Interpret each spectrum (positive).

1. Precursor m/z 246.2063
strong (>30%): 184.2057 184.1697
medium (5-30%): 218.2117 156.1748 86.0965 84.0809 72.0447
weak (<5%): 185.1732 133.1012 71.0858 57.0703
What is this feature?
Ion C13H28NO3+, likely [M+H]+ of C13H27NO3; structure open. RT = 282 s.
Candidates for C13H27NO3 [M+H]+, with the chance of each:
  CCCCCCCCN(C=O)CCOCCO (in silico), p=14%
  N-[2-(2-hydroxyethoxy)ethyl]nonanamide, CCCCCCCCC(=O)NCCOCCO, p=8%
  something else, p=78%

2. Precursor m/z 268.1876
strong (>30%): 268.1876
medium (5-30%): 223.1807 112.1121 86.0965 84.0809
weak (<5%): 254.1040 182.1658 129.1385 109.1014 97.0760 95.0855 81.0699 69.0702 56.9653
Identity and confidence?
Ion C13H27NNaO3+, likely [M+Na]+ of C13H27NO3; structure open. Another ion of the same compound would help confirm this. RT = 283 s

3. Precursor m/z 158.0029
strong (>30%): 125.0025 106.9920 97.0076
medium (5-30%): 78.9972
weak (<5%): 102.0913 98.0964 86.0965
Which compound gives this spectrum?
Not annotated. RT = 284 s

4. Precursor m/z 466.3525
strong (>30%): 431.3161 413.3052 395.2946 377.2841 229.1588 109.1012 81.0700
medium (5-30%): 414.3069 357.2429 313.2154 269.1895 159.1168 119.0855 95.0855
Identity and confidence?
Ion C27H48NO5+, likely [M+NH4]+ of C27H44O5; structure open. Likely class: Steroids and steroid derivatives. RT = 285 s.
Candidates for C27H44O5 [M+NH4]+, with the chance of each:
  2-Deoxyecdysone, CC(C(O)CCC(C)(C)O)C1CCC2(O)C3=CC(=O)C4CC(O)CCC4(C)C3CCC12C, p=16%
  CC(C)CC1(O)CC(C)C2C1C(=O)C1C3C(O)C(O)C4CC(O)CCC4(C)C3CCC12C, p=9%
  22-Deoxyecdysone, CC(CCCC(C)(C)O)C1CCC2(O)C3=CC(=O)C4CC(O)C(O)CC4(C)C3CCC12C, p=5%
  something else, p=70%

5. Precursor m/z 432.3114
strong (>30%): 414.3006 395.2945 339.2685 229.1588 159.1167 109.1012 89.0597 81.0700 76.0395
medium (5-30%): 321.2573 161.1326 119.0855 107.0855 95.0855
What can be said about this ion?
glycodeoxycholic acid, CC(CCC(=O)NCC(=O)O)C1CCC2C3CCC4CC(O)CCC4(C)C3CC(O)C12C or a close isomer (C26H43NO5, [M+H-H2O]+). Likely class: Steroids and steroid derivatives. RT = 285 s.
Candidates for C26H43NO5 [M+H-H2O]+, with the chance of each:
  glycodeoxycholic acid, CC(CCC(=O)NCC(=O)O)C1CCC2C3CCC4CC(O)CCC4(C)C3CC(O)C12C, p=46%
  Glycoursodeoxycholic acid, CC(CCC(=O)NCC(=O)O)C1CCC2C3C(O)CC4CC(O)CCC4(C)C3CCC12C, p=10%
  CC(CCC(=O)NCC(=O)O)C1CCC2C3C(O)CC4CCCCC4(C)C3CC(O)C12C (in silico), p=3%
  something else, p=41%

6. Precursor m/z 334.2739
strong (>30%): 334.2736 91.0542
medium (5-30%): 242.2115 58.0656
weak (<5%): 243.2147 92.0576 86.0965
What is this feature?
Ion C21H36NO2+, likely [M]+ of C21H36NO2; structure open. RT = 286 s.
Candidates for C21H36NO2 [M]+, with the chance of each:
  C[N+](C)(CCCCCCCCCCCC(=O)O)Cc1ccccc1 (in silico), p=20%
  something else, p=80%

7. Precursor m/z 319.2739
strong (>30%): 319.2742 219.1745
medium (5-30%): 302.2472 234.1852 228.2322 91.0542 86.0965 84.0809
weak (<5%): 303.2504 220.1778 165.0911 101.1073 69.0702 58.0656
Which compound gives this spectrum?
Ion C20H35N2O+, likely [M+H]+ of C20H34N2O; structure open. RT = 289 s

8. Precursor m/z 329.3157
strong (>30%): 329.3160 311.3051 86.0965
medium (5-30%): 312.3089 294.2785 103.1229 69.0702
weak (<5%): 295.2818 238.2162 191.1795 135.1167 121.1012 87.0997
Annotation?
Ion C19H41N2O2+, likely [M+H]+ of C19H40N2O2; structure open. RT = 293 s

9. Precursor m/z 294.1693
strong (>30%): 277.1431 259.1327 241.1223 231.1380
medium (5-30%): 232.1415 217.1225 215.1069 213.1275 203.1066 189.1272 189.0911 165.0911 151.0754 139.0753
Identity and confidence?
Ion C16H24NO4+, likely [M+NH4]+ of C16H20O4; structure open. RT = 299 s.
Candidates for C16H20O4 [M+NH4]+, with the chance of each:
  CC1=C(C)C(=O)C(CCC2(C)CCC(=O)O2)=C(C)C1=O, p=24%
  CC(=CCC1=C(C)C(=O)C(C)=C(C)C1=O)CCC(=O)O, p=16%
  something else, p=60%

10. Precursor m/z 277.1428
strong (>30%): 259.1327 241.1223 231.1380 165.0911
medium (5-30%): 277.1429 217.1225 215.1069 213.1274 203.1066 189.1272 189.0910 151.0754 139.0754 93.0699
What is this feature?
The ion is C16H21O4+. Co-elutes with scan 9, which gives this ion as a fragment: possibly formed in the source. RT = 299 s

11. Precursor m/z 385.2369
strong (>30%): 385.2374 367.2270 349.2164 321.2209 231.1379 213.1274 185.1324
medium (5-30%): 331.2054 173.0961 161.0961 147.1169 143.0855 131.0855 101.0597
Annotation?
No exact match. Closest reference: Canrenoic acid, CC12CCC(=O)C=C1C=CC1C2CCC2(C)C1CCC2(O)CCC(=O)O ([M+H]+ 359.2217), shifted by +26.0157 (+C2H2). 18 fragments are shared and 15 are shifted. Ion C24H33O4+, neutral C24H32O4. The link is tentative. RT = 301 s

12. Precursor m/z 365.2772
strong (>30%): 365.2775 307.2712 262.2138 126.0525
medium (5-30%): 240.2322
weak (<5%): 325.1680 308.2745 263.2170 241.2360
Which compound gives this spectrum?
Lauramidopropyl betaine, CCCCCCCCCCCC(=O)NCCC[N+](C)(C)CC(=O)[O-] or a close isomer (C19H38N2O3, [M+Na]+). RT = 301 s.
Candidates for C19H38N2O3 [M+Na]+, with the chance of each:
  Lauramidopropyl betaine, CCCCCCCCCCCC(=O)NCCC[N+](C)(C)CC(=O)[O-], p=94%
  something else, p=6%

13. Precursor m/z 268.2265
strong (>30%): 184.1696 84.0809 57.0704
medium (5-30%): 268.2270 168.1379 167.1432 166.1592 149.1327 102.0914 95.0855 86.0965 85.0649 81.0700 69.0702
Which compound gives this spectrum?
The ion is C16H30NO2+. RT = 303 s

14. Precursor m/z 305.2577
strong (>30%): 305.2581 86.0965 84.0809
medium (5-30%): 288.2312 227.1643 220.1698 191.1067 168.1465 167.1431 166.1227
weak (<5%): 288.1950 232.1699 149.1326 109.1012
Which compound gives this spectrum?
Tentative composition C19H33N2O+. RT = 306 s

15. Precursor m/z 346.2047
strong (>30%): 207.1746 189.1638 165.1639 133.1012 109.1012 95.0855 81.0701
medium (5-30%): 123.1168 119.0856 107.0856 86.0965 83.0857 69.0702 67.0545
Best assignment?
The ion is C17H32NO4S+. RT = 308 s

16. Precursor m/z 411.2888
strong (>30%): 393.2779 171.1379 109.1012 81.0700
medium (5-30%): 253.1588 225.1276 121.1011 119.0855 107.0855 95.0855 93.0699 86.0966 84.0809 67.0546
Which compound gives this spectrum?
The ion is best explained as C27H39O3+. RT = 308 s

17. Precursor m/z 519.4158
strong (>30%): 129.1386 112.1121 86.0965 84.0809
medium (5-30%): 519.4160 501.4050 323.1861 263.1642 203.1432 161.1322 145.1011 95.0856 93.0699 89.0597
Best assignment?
Tentative composition C31H55N2O4+. RT = 309 s

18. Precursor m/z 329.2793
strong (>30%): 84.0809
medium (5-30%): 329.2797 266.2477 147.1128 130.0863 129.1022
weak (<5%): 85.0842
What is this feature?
Level 2: Lauroyl Lysine | C18H36N2O3 | [M+H]+ | CCCCCCCCCCCC(=O)NCCCCC(N)C(=O)O The spectrum does not separate it from Lys-C12:0. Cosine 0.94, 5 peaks. RT = 309 s

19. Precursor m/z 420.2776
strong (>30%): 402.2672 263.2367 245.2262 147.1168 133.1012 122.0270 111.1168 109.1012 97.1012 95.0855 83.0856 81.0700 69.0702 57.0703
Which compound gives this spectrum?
Ion C21H42NO5S+, likely [M+H]+ of C21H41NO5S; structure open. RT = 309 s

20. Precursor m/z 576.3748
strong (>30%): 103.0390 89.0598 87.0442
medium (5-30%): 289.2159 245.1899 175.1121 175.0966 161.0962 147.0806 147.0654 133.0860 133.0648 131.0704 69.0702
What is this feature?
Ion C29H54NO10+, likely [M+NH4]+ of C29H50O10; structure open. RT = 310 s

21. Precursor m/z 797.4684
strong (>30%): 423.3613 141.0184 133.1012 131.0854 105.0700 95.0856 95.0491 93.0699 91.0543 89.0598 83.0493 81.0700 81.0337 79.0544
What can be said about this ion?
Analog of 1-O-[(2alpha,3beta,5xi,9xi)-3-(Hexopyranuronosyloxy)-2-hydroxy-28-oxoolean-12-en-28-yl]hexopyranose (CC1(C)CCC2(C(=O)OC3OC(CO)C(O)C(O)C3O)CCC3(C)C(=CCC4C5(C)CC(O)C(OC6OC(C(=O)O)C(O)C(O)C6O)C(C)(C)C5CCC43C)C2C1); mass difference -13.9793, +H2 -O. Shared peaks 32, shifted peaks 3. That gives C42H68O14 ([M+H]+). The scaffold is a hypothesis. RT = 311 s

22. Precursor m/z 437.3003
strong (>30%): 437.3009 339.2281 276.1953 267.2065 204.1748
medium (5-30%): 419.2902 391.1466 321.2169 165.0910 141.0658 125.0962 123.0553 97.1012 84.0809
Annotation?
Tentative composition C24H41N2O5+. RT = 312 s

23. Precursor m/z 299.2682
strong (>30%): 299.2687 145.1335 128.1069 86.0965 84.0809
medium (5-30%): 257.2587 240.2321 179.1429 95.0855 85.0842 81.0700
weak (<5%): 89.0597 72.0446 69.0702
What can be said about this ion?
Ion C17H35N2O2+, likely [M+H]+ of C17H34N2O2; structure open. RT = 313 s.
Candidates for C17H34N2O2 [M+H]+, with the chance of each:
  CCCCCCCCCC(=O)NCCCCCNC(C)=O (in silico), p=17%
  something else, p=83%

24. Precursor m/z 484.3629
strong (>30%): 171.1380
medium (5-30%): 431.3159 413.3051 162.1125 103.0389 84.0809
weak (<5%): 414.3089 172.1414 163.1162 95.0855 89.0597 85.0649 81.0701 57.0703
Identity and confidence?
The ion is C27H50NO6+. Likely class: Steroids and steroid derivatives. RT = 314 s

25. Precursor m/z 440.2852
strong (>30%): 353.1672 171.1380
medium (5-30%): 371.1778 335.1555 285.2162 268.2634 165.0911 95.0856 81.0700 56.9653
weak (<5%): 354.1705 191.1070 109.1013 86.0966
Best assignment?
Ion C20H42NO9+, likely [M+NH4]+ of C20H38O9; structure open. RT = 315 s.
Candidates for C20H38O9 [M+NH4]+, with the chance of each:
  CCCCCCCC(=O)OCCOCCOCCOCCOCCOCC(=O)O, p=48%
  CCCCC(CC)C(=O)OCCOCCOCCOCCOCCOCC(=O)O, p=14%
  something else, p=38%

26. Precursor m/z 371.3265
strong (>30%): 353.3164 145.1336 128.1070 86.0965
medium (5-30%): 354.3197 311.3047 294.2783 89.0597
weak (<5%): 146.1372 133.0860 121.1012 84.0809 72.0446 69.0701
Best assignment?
The ion is C21H43N2O3+. RT = 316 s

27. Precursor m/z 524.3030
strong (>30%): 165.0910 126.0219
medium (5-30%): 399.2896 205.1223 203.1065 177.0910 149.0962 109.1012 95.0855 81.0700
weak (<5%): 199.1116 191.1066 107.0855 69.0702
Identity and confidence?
The ion is C28H46NO6S+. RT = 316 s

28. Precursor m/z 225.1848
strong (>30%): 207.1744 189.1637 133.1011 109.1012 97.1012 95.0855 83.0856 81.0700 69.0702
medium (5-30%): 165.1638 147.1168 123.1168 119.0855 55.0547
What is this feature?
Level 3: related to the [M+H-H2O]+ ion of 12-Hydroxy lauric acid, O=C(O)CCCCCCCCCCCO, with +C2H2 (+26.0157 Da). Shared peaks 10, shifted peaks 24. Ion formula C14H25O2+. Likely change: C2H2 more (two carbons and a double bond). The scaffold is a hypothesis. RT = 317 s

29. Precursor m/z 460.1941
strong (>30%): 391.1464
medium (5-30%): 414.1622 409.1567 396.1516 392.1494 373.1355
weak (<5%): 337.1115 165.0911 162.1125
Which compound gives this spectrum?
No annotation. RT = 318 s

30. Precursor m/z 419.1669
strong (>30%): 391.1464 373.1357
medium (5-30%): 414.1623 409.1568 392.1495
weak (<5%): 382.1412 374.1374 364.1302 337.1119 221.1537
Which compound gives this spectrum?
Unassigned. RT = 319 s

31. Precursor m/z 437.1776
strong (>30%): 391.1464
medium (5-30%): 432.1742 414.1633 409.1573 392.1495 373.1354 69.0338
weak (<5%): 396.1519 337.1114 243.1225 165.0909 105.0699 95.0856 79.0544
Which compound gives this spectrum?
Unassigned. RT = 319 s

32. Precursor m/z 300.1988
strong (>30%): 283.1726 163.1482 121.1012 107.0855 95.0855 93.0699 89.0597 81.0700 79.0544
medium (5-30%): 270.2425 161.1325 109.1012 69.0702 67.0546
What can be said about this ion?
The ion is C16H30NO2S+. RT = 319 s

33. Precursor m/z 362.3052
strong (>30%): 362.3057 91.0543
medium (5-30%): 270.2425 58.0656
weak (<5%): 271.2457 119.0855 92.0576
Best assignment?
The ion is C23H40NO2+. Likely class: Benzene and substituted derivatives. RT = 324 s

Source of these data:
Source: Homo sapiens
MS platform: Q Exactive
Study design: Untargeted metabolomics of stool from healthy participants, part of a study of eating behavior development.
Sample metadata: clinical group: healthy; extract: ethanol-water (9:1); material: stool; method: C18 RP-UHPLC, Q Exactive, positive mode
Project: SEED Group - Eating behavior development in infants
